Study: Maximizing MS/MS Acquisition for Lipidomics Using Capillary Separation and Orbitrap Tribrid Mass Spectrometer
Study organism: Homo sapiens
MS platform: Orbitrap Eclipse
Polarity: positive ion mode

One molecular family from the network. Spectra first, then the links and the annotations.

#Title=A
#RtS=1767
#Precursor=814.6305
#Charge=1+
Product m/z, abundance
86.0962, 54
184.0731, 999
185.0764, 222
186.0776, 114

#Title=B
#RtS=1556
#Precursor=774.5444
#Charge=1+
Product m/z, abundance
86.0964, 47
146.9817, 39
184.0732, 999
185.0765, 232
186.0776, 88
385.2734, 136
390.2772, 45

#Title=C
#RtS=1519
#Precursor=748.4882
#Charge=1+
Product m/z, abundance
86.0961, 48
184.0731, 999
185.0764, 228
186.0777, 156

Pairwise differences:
A = C +C4H18 (66.1423)
A = B +CH12O (40.0861)

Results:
C: [M+H]+ of PC 34:7, C42H70NO8P (rule-based lipid annotation).
A: Level 3: PC 38:2 | C46H88NO8P | [M+H]+. Only the total of carbons and double bonds is known.
B: The ion is C45H77NO7P+. Likely class: Glycerophospholipids. (p = 0.99)
